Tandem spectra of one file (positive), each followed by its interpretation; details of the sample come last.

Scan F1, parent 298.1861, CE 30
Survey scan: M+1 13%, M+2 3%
pk 253.128 999 <C10H21O7+>
pk 87.044 481 <C4H7O2+>
pk 103.039 474 <C4H7O3+>
pk 89.060 319 <C4H9O2+>
pk 207.123 274 <C9H19O5+>
pk 133.086 260
pk 298.186 205 <C12H28NO7+ (precursor)>
pk 235.118 185 <C10H19O6+>
pk 68.000 145
pk 131.070 134 <C6H11O3+>
-> Likely formula C12H24O7 ([M+NH4]+, ion C12H28NO7+). Class: Carboxylic acids and derivatives. (p = 0.96). Eluted at 275 s.
Possible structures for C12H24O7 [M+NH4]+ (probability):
- CCOC(=O)COCCOCCOCCOCCO (0.48)
- none of these (0.52)

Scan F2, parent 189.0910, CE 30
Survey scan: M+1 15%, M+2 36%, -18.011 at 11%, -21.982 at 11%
pk 143.086 999 <C11H11+>
pk 129.070 480 <C10H9+>
pk 189.091 408 <C12H13O2+ (precursor)>
pk 128.062 216 <C10H8+•>
pk 162.055 141
pk 153.070 118 <C12H9+>
pk 147.080 116 <C10H11O+>
pk 145.065 67 <C10H9O+>
pk 171.080 64 <C12H11O+>
pk 161.096 57 <C11H13O+>
-> Ion formula C12H13O2+; adduct and structure open. (p = 1.00). Eluted at 297 s.

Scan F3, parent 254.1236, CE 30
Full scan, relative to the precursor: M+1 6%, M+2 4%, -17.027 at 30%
pk 117.055 999 <C5H9O3+>
pk 59.050 162 <C3H7O+>
pk 103.039 129 <C4H7O3+>
pk 179.091 89 <C7H15O5+>
pk 87.044 30
pk 84.081 27
pk 237.097 25
pk 135.065 24
pk 118.058 24
pk 70.065 23
-> Likely formula C9H16O7 ([M+NH4]+, ion C9H20NO7+). Class: Carboxylic acids and derivatives. (p = 0.98). Eluted at 300 s.

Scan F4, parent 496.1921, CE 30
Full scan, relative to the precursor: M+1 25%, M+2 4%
pk 496.192 999 <C22H30N3O10+ (precursor)>
pk 258.112 669 <C15H16NO3+>
pk 144.081 613 <C10H10N+>
pk 240.102 516 <C15H14NO2+>
pk 210.092 459 <C14H12NO+>
pk 183.091 438 <C12H11N2+>
pk 156.081 436 <C11H10N+>
pk 460.171 402 <C22H26N3O8+>
pk 478.181 328 <C22H28N3O9+>
pk 130.065 324 <C9H8N+>
-> Likely formula C22H29N3O10 ([M+H]+, ion C22H30N3O10+). (p = 0.97). Eluted at 274 s.

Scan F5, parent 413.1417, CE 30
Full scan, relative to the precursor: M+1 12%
pk 136.062 999 <C5H6N5+>
pk 281.099 843 <C10H13N6O4+>
pk 162.041 699 <C6H4N5O+>
pk 120.066 135 <C4H10NO3+>
pk 67.964 81
pk 282.101 39
pk 413.142 32 <C15H21N6O8+ (precursor)>
pk 70.066 29
pk 268.103 25
pk 74.061 21 <C3H8NO+>
-> [M+H]+ of C15H20N6O8. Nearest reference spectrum N6-Threonylcarbamoyladenosine, CC(O)C(NC(=O)Nc1ncnc2c1ncn2C1OC(CO)C(O)C1O)C(=O)O; the fit is partial, so an isomer is as likely. Compound class: Purine nucleosides. Eluted at 292 s.

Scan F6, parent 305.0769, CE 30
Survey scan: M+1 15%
pk 305.077 999 <C14H13N2O6+ (precursor)>
pk 172.039 629 <C10H6NO2+>
pk 190.050 364 <C10H8NO3+>
pk 144.044 285 <C9H6NO+>
pk 215.082 134 <C12H11N2O2+>
pk 116.050 118 <C8H6N+>
pk 187.087 81 <C11H11N2O+>
pk 199.050 73 <C11H7N2O2+>
pk 189.066 71 <C10H9N2O2+>
pk 241.061 56 <C13H9N2O3+>
-> Ion formula C14H13N2O6+; adduct and structure open. (p = 1.00). Eluted at 298 s.

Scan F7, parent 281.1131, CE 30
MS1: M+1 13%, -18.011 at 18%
pk 120.081 999 <C8H10N+ phenylalanine immonium>
pk 166.086 746 <C9H12NO2+>
pk 88.039 289 <C3H6NO2+>
pk 175.086 238 <C10H11N2O+>
pk 200.071 219 <C12H10NO2+>
pk 235.108 219 <C12H15N2O3+>
pk 246.076 192 <C13H12NO4+>
pk 91.054 123 <C7H7+ benzyl/tropylium>
pk 221.092 119 <C11H13N2O3+ (piece *C(N)C(O)=NC(Cc1ccccc1)C(=O)O)>
pk 281.112 109 <C13H17N2O5+ (precursor)>
-> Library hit: Asp-Phe; C13H16N2O5; [M+H]+; NC(CC(=O)O)C(O)=NC(Cc1ccccc1)C(=O)O. (Organic acids and derivatives / Carboxylic acids and derivatives). Eluted at 275 s.

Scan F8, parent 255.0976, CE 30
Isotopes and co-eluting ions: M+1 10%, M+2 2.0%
pk 191.081 999 <C10H11N2O2+>
pk 164.071 889 <C9H10NO2+>
pk 120.081 720 <C8H10N+>
pk 70.066 432 <C4H8N+>
pk 147.092 420 <C9H11N2+>
pk 255.097 404 <C11H15N2O5+ (precursor)>
pk 116.070 372 <C5H10NO2+>
pk 148.075 234 <C9H10NO+>
pk 209.092 216 <C10H13N2O3+>
pk 183.113 164 <C9H15N2O2+>
-> Ion formula C11H15N2O5+; adduct and structure open. Class: Carboxylic acids and derivatives. (p = 0.99). Eluted at 280 s.

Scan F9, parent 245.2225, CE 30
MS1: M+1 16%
pk 86.097 999 <C5H12N+>
pk 245.222 789 <C13H29N2O2+ (precursor)>
pk 227.212 430 <C13H27N2O+>
pk 210.185 220 <C13H24NO+>
pk 103.123 87 <C5H15N2+>
pk 69.070 48 <C5H9+>
pk 228.215 43
pk 97.101 40 <C7H13+>
pk 125.096 32 <C8H13O+>
pk 85.029 30
-> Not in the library, but it fragments like 3-hydroxylauroyl cadaverine (CCCCCCCCCC(O)CC(=O)NCCCCCN) offset by -56.0626 = -C4H8. 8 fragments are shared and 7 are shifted. So [M+H]+ of C13H28N2O2. Suggests C4H8 fewer (shorter chain). The scaffold is a hypothesis. Eluted at 300 s.

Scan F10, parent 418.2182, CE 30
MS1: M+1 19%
pk 144.102 999 <C7H14NO2+>
pk 257.186 312 <C13H25N2O3+>
pk 86.097 168 <C5H12N+>
pk 285.181 164 <C14H25N2O4+>
pk 98.096 99 <C6H12N+>
pk 76.040 76 <C2H6NO2+>
pk 247.129 62 <C10H19N2O5+>
pk 418.218 51 <C18H32N3O8+ (precursor)>
pk 69.070 45 <C5H9+>
pk 145.106 32
-> Likely formula C18H31N3O8 ([M+H]+, ion C18H32N3O8+). (p = 0.95). Eluted at 304 s.

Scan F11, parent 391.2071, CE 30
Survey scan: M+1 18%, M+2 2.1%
pk 355.186 999 <C17H27N2O6+>
pk 230.139 748 <C11H20NO4+>
pk 307.165 689 <C16H23N2O4+>
pk 391.207 582 <C17H31N2O8+ (precursor)>
pk 149.023 316 <C8H5O3+>
pk 373.197 292 <C17H29N2O7+>
pk 164.107 278 <C10H14NO+>
pk 116.070 253 <C5H10NO2+>
pk 212.128 211 <C11H18NO3+>
pk 86.097 169 <C5H12N+>
-> Likely formula C17H30N2O8 ([M+H]+, ion C17H31N2O8+). Class: Carboxylic acids and derivatives. (p = 0.97). Eluted at 272 s.
Possible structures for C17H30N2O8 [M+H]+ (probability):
- CC(C)CC(NCC(=O)C(O)C(O)C(O)CO)C(=O)N1CCCC1C(=O)O (in silico) (0.15)
- none of these (0.85)

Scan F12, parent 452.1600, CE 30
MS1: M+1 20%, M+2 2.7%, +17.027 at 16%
pk 452.159 999 <C19H26N5O6S+ (precursor)>
pk 120.081 417 <C8H10N+>
pk 331.140 410 <C16H19N4O4+>
pk 146.027 217 <C5H8NO2S+>
pk 268.108 193
pk 305.091 180
pk 156.077 130 <C6H10N3O2+>
pk 139.050 120 <C6H7N2O2+>
pk 314.113 114
pk 191.049 113
-> Ion formula C19H26N5O6S+; adduct and structure open. (p = 0.92). Eluted at 285 s.

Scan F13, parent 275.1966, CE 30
pk 70.066 999 <C4H8N+>
pk 275.195 587 <C13H27N2O4+ (precursor)>
pk 217.105 415
pk 116.071 305 <C5H10NO2+>
pk 115.086 181 <C5H11N2O+>
pk 116.107 162 <C6H14NO+>
pk 212.164 152 <C12H22NO2+>
pk 133.097 79
pk 84.081 77 <C5H10N+>
pk 130.123 76 <C7H16NO+>
-> Likely formula C13H26N2O4 ([M+H]+, ion C13H27N2O4+). Class: Carboxylic acids and derivatives. (p = 0.93). Eluted at 273 s.
Possible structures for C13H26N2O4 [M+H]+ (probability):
- CCCCCC(O)CC(=O)NC(CCCN)C(=O)O (in silico) (0.18)
- none of these (0.82)

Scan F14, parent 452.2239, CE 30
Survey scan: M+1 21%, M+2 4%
pk 173.129 999 <C8H17N2O2+>
pk 86.097 806 <C5H12N+>
pk 215.139 578 <C10H19N2O3+>
pk 201.123 550 <C9H17N2O3+>
pk 332.181 519 <C14H26N3O6+>
pk 290.172 337 <C12H24N3O5+>
pk 102.055 325 <C4H8NO2+>
pk 203.139 305 <C9H19N2O3+>
pk 243.134 285 <C11H19N2O4+>
pk 452.223 276 <C18H34N3O10+ (precursor)>
-> Likely formula C18H33N3O10 ([M+H]+, ion C18H34N3O10+). (p = 0.95). Eluted at 301 s.

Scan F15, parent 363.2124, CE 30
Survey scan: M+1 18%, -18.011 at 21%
pk 309.181 999 <C16H25N2O4+>
pk 150.091 375 <C9H12NO+>
pk 363.213 357 <C16H31N2O7+ (precursor)>
pk 186.112 302 <C9H16NO3+>
pk 204.123 285 <C9H18NO4+>
pk 72.081 261 <C4H10N+>
pk 327.191 197 <C16H27N2O5+>
pk 345.202 150 <C16H29N2O6+>
pk 152.107 113 <C9H14NO+>
pk 84.081 112 <C5H10N+>
-> Likely formula C16H30N2O7 ([M+H]+, ion C16H31N2O7+). (p = 0.72). Eluted at 303 s.

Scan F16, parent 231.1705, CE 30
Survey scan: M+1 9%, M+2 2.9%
pk 72.081 999 <C4H10N+>
pk 86.097 170 <C5H12N+>
pk 231.171 73 <C11H23N2O3+ (precursor)>
pk 116.071 58 <C5H10NO2+>
pk 158.096 50
pk 118.075 47
pk 174.128 45
pk 132.102 45 <C6H14NO2+>
pk 55.055 42 <C4H7+>
pk 87.100 37
-> Likely formula C11H22N2O3 ([M+H]+, ion C11H23N2O3+). Class: Carboxylic acids and derivatives. (p = 0.97). Eluted at 281 s.
Possible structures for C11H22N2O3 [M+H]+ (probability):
- Valylleucine, CC(C)CC(NC(=O)C(N)C(C)C)C(=O)O (0.08)
- ValylIsoleucine, CCC(C)C(NC(=O)C(N)C(C)C)C(=O)O (0.05)
- none of these (0.87)

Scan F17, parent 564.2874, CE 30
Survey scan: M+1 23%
pk 86.096 999 <C5H12N+>
pk 199.108 521 <C9H15N2O3+>
pk 133.061 354 <C4H9N2O3+>
pk 402.234 238 <C17H32N5O6+>
pk 171.113 230 <C8H15N2O2+>
pk 444.245 214
pk 72.081 211 <C4H10N+>
pk 396.213 196 <C19H30N3O6+>
pk 564.290 193 <C23H42N5O11+ (precursor)>
pk 143.118 177 <C7H15N2O+>
-> Likely formula C23H41N5O11 ([M+H]+, ion C23H42N5O11+). Class: Carboxylic acids and derivatives. (p = 0.94). Eluted at 294 s.

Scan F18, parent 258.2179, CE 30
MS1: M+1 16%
pk 86.097 999 <C5H12N+>
pk 258.218 623 <C13H28N3O2+ (precursor)>
pk 103.123 442 <C5H15N2+>
pk 128.107 410 <C7H14NO+>
pk 120.080 67 <C8H10N+>
pk 156.102 57 <C8H14NO2+>
pk 241.154 45
pk 84.081 42 <C5H10N+>
pk 240.207 39
pk 72.081 34
-> Likely formula C13H27N3O2 ([M+H]+, ion C13H28N3O2+). Class: Carboxylic acids and derivatives. (p = 0.97). Eluted at 287 s.
Possible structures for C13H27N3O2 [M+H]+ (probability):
- CC(=O)NC(CC(C)C)C(=O)NCCCCCN (in silico) (0.10)
- CCC(C)C(NC(C)=O)C(=O)NCCCCCN (in silico) (0.08)
- none of these (0.82)

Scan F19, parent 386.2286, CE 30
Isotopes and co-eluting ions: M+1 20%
pk 386.229 999 <C18H32N3O6+ (precursor)>
pk 110.071 446 <C5H8N3+>
pk 340.223 164 <C17H30N3O4+>
pk 156.077 117 <C6H10N3O2+>
pk 95.060 73 <C5H7N2+>
pk 112.087 42 <C5H10N3+>
pk 341.179 32
pk 243.134 31
pk 83.061 30 <C4H7N2+>
pk 86.097 30
-> Level 3: related to the [M+H]+ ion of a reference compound, CCCCCC(C)NC(Cc1cnc[nH]1)C(=O)O, with +C5H8O4 (+132.0423 Da). 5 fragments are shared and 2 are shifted. Formula C18H31N3O6, [M+H]+. Treat the relationship as a lead only. Eluted at 298 s.

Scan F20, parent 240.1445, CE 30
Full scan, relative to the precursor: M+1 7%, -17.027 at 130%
pk 73.029 999 <C3H5O2+>
pk 89.060 776 <C4H9O2+>
pk 195.123 728 <C8H19O5+>
pk 133.086 250
pk 117.054 248 <C5H9O3+>
pk 120.081 222
pk 223.117 207 <C9H19O6+>
pk 130.086 201
pk 84.081 200
pk 197.128 181
-> Ion formula C9H22NO6+; adduct and structure open. Class: Carboxylic acids and derivatives. (p = 1.00). Eluted at 290 s.

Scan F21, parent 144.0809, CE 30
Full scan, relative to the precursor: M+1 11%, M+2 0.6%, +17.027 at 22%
pk 144.081 999 <C10H10N+ (precursor)>
pk 117.070 67 <C9H9+>
pk 115.054 8 <C9H7+>
pk 86.097 7
-> Ion formula C10H10N+; adduct and structure open. (p = 1.00). Eluted at 307 s.

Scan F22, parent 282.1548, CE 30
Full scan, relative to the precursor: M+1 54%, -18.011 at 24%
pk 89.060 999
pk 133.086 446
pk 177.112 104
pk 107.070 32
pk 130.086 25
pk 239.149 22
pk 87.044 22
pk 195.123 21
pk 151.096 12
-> No annotation. Eluted at 301 s.

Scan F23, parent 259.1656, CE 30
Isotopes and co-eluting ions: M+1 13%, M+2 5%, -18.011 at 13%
pk 86.097 999 <C5H12N+>
pk 241.155 861 <C12H21N2O3+>
pk 142.123 793 <C8H16NO+>
pk 214.108 489 <C10H16NO4+>
pk 185.128 485 <C9H17N2O2+>
pk 86.060 212 <C4H8NO+>
pk 100.039 170 <C4H6NO2+>
pk 168.102 161 <C9H14NO2+>
pk 72.081 145 <C4H10N+>
pk 159.149 137 <C8H19N2O+>
-> Likely formula C12H22N2O4 ([M+H]+, ion C12H23N2O4+). Class: Carboxylic acids and derivatives. (p = 0.95). Eluted at 301 s.
Possible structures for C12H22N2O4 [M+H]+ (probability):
- CCC(=O)NCCCCCNC(=O)CCC(=O)O (in silico) (0.19)
- none of these (0.81)

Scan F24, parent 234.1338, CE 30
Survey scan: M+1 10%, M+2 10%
pk 90.055 999 <C3H8NO2+>
pk 234.133 461 <C10H20NO5+ (precursor)>
pk 216.123 424 <C10H18NO4+>
pk 198.112 398 <C10H16NO3+>
pk 104.070 227 <C4H10NO2+>
pk 86.060 179 <C4H8NO+>
pk 109.065 141 <C7H9O+>
pk 138.091 140 <C8H12NO+>
pk 116.034 108 <C4H6NO3+>
pk 81.070 98 <C6H9+>
-> Likely formula C10H19NO5 ([M+H]+, ion C10H20NO5+). (p = 0.97). Eluted at 282 s.
Possible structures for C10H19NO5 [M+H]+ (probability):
- CC(O)C(C)(C)C(O)C(=O)NCCC(=O)O (0.20)
- CCC(C)(CO)C(O)C(=O)NCCC(=O)O (in silico) (0.10)
- CC(C)(CCO)C(O)C(=O)NCCC(=O)O (0.03)
- none of these (0.67)

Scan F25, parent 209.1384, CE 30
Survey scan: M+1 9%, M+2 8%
pk 89.060 999 <C4H9O2+>
pk 133.086 318
pk 59.050 135 <C3H7O+>
pk 151.097 108 <C6H15O4+>
pk 87.044 46 <C4H7O2+>
pk 107.070 40 <C4H11O3+>
pk 84.081 37
pk 191.082 36
pk 103.075 34
pk 90.063 29
-> Likely formula C9H20O5 ([M+H]+, ion C9H21O5+). (p = 0.99). Eluted at 270 s.
Possible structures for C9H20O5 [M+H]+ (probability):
- 2-[2-[2-(2-hydroxyethoxy)ethoxy]ethoxy]propan-1-ol, CC(CO)OCCOCCOCCO (in silico) (0.16)
- COCCOCCOCCOCCO (0.06)
- none of these (0.78)

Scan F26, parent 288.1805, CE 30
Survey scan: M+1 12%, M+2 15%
pk 144.102 999 <C7H14NO2+>
pk 130.086 340 <C6H12NO2+>
pk 84.081 255 <C5H10N+>
pk 86.097 196 <C5H12N+>
pk 72.081 173 <C4H10N+>
pk 145.105 169
pk 130.122 121 <C7H16NO+>
pk 98.096 96 <C6H12N+>
pk 70.066 87 <C4H8N+>
pk 116.071 77 <C5H10NO2+>
-> Ion formula C14H26NO5+; adduct and structure open. Class: Carboxylic acids and derivatives. (p = 0.97). Eluted at 297 s.

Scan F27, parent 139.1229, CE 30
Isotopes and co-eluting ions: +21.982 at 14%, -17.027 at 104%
pk 72.081 999 <C4H10N+>
pk 116.966 422
pk 122.096 339 <C8H12N+>
pk 116.924 282
pk 59.945 243
-> Ion formula C8H15N2+; adduct and structure open. (p = 0.97). Eluted at 273 s.

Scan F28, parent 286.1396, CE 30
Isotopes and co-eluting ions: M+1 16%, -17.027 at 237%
pk 86.097 999 <C5H12N+>
pk 155.045 225 <C6H7N2O3+>
pk 132.102 167 <C6H14NO2+>
pk 70.066 117 <C4H8N+>
pk 113.034 107 <C4H5N2O2+>
pk 85.040 90 <C3H5N2O+>
pk 144.102 85 <C7H14NO2+>
pk 240.134 71 <C11H18N3O3+>
pk 116.070 67 <C5H10NO2+>
pk 84.081 43 <C5H10N+>
-> Likely formula C12H19N3O5 ([M+H]+, ion C12H20N3O5+). Class: Carboxylic acids and derivatives. (p = 0.91). Eluted at 307 s.
Possible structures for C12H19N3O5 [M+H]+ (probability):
- CC(C)CC(NC(=O)CCC1NC(=O)NC1=O)C(=O)O (0.26)
- none of these (0.74)

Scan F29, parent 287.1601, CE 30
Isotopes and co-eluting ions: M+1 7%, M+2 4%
pk 144.102 999 <C7H14NO2+>
pk 116.071 251 <C5H10NO2+>
pk 86.097 235 <C5H12N+>
pk 287.160 136 <C13H23N2O5+ (precursor)>
pk 98.096 114 <C6H12N+>
pk 70.066 99 <C4H8N+>
pk 76.040 95 <C2H6NO2+>
pk 69.070 90 <C5H9+>
pk 276.167 46
pk 72.081 44 <C4H10N+>
-> Likely formula C13H22N2O5 ([M+H]+, ion C13H23N2O5+). Class: Carboxylic acids and derivatives. (p = 0.97). Eluted at 270 s.

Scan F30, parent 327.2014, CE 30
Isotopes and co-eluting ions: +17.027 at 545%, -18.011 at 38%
pk 283.175 999 <C12H27O7+>
pk 89.060 671 <C4H9O2+ (piece *CCOCCO)>
pk 133.086 440
pk 98.984 195
pk 177.112 151 <C8H17O4+ (piece *CCOCCOCCOCCO)>
pk 174.992 44
pk 327.201 40 <C14H31O8+ (precursor)>
pk 239.149 23
pk 195.122 21
pk 103.039 17
-> heptaethylene glycol, OCCOCCOCCOCCOCCOCCOCCO; C14H30O8, [M+H]+. No standard was run. (p = 0.96). Eluted at 301 s.
Possible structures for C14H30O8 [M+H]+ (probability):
- heptaethylene glycol, OCCOCCOCCOCCOCCOCCOCCO (0.96)
- none of these (0.04)

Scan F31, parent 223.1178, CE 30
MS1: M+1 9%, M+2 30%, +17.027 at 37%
pk 117.055 999 <C5H9O3+>
pk 59.050 356 <C3H7O+>
pk 89.060 102 <C4H9O2+>
pk 87.044 87 <C4H7O2+>
pk 149.023 42
pk 93.070 40
pk 163.096 38
pk 165.055 38
pk 103.039 33
pk 103.075 24
-> Likely formula C9H18O6 ([M+H]+, ion C9H19O6+). (p = 1.00). Eluted at 298 s.
Possible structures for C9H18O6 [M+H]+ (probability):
- methyl 2-[2-[2-(2-hydroxyethoxy)ethoxy]ethoxy]acetate, COC(=O)COCCOCCOCCO (0.09)
- 2-[2-(2-hydroxyethoxy)ethoxy]ethyl 2-methoxyacetate, COCC(=O)OCCOCCOCCO (0.04)
- none of these (0.87)

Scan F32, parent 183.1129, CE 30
pk 72.081 999 <C4H10N+>
pk 122.096 824 <C8H12N+>
pk 105.033 691 <C7H5O+>
pk 113.964 324
pk 139.123 241 <C8H15N2+>
pk 131.974 191
pk 159.969 105
pk 155.975 102
pk 177.957 78
pk 70.066 60 <C4H8N+>
-> Ion formula C9H15N2O2+; adduct and structure open. Another ion of the same compound would help confirm this. (p = 0.98). Eluted at 274 s.

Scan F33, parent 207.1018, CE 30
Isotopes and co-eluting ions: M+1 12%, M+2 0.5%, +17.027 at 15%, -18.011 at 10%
pk 147.080 999 <C10H11O+>
pk 119.086 573 <C9H11+>
pk 143.086 328 <C11H11+>
pk 207.102 294 <C12H15O3+ (precursor)>
pk 129.070 263 <C10H9+>
pk 105.070 259 <C8H9+>
pk 91.054 207 <C7H7+>
pk 189.091 195 <C12H13O2+>
pk 161.096 159 <C11H13O+>
pk 67.055 126 <C5H7+>
-> Ion formula C12H15O3+; adduct and structure open. (p = 1.00). Eluted at 298 s.

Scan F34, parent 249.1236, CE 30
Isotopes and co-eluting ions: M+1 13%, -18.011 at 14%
pk 232.097 999 <C13H14NO3+>
pk 158.096 578 <C11H12N+>
pk 172.075 420 <C11H10NO+>
pk 214.086 416 <C13H12NO2+>
pk 144.081 311 <C10H10N+>
pk 231.113 253 <C13H15N2O2+>
pk 168.080 198 <C12H10N+>
pk 188.070 116 <C11H10NO2+>
pk 161.097 79 <C11H13O+>
pk 196.076 77 <C13H10NO+>
-> Likely formula C13H16N2O3 ([M+H]+, ion C13H17N2O3+). (p = 0.80). Eluted at 282 s.
Possible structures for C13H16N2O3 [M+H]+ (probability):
- 2-amino-3-[2-(2-hydroxyethyl)-1H-indol-3-yl]propanoic acid, NC(Cc1c(CCO)[nH]c2ccccc12)C(=O)O (0.19)
- NC(CC12OCCC1Nc1ccccc12)C(=O)O (0.03)
- NC(CC12CCOC1Nc1ccccc12)C(=O)O (0.03)
- none of these (0.75)

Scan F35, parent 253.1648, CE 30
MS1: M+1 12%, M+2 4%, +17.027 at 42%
pk 89.060 999 <C4H9O2+>
pk 117.055 667 <C5H9O3+>
pk 133.086 257
pk 59.050 202 <C3H7O+>
pk 98.984 199
pk 195.122 164 <C8H19O5+>
pk 103.039 95 <C4H7O3+>
pk 87.044 60 <C4H7O2+>
pk 177.112 51 <C8H17O4+>
pk 179.092 44 <C7H15O5+>
-> Likely formula C11H24O6 ([M+H]+, ion C11H25O6+). Class: Organooxygen compounds. (p = 0.98). Eluted at 306 s.

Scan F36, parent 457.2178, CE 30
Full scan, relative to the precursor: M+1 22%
pk 188.070 999 <C11H10NO2+>
pk 373.176 615 <C20H25N2O5+>
pk 205.097 614 <C11H13N2O2+>
pk 229.155 434 <C11H21N2O3+>
pk 116.071 388 <C5H10NO2+>
pk 421.197 308 <C21H29N2O7+>
pk 86.097 260 <C5H12N+>
pk 136.076 237 <C8H10NO+>
pk 146.060 207 <C9H8NO+>
pk 70.066 142 <C4H8N+>
-> Ion C21H33N2O9+; neutral C21H32N2O9, RDBE 7; structure open. Eluted at 272 s.

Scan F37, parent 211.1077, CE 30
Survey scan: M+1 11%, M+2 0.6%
pk 72.081 999 <C4H10N+>
pk 122.096 923 <C8H12N+>
pk 211.108 520 <C10H15N2O3+ (precursor)>
pk 152.034 353 <C7H6NO3+>
pk 150.091 329 <C9H12NO+>
pk 167.118 299 <C9H15N2O+>
pk 139.123 295 <C8H15N2+>
pk 194.081 221 <C10H12NO3+>
pk 120.081 203 <C8H10N+>
pk 122.024 182 <C6H4NO2+>
-> Likely formula C10H14N2O3 ([M+H]+, ion C10H15N2O3+). (p = 0.91). Eluted at 296 s.
Possible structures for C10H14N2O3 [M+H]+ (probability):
- NCCCCn1c(C=O)ccc1C(=O)O (in silico) (0.12)
- none of these (0.88)

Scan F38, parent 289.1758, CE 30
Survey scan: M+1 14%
pk 144.102 999 <C7H14NO2+>
pk 130.086 188 <C6H12NO2+>
pk 289.177 146 <C13H25N2O5+ (precursor)>
pk 98.096 120 <C6H12N+>
pk 76.040 72 <C2H6NO2+>
pk 84.081 64 <C5H10N+>
pk 69.070 52 <C5H9+>
pk 231.084 47
pk 86.097 44 <C5H12N+>
pk 70.066 30
-> Likely formula C13H24N2O5 ([M+H]+, ion C13H25N2O5+). Class: Carboxylic acids and derivatives. (p = 0.94). Eluted at 276 s.
Possible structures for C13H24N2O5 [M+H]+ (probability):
- CCC(C)C(NCC(=O)O)C(=O)NC(C(=O)O)C(C)C (in silico) (0.06)
- CCC(C)C(NCC(=O)NC(C(=O)O)C(C)C)C(=O)O (in silico) (0.04)
- none of these (0.90)

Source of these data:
Instrument: Thermo Scientific Q Exactive Plus
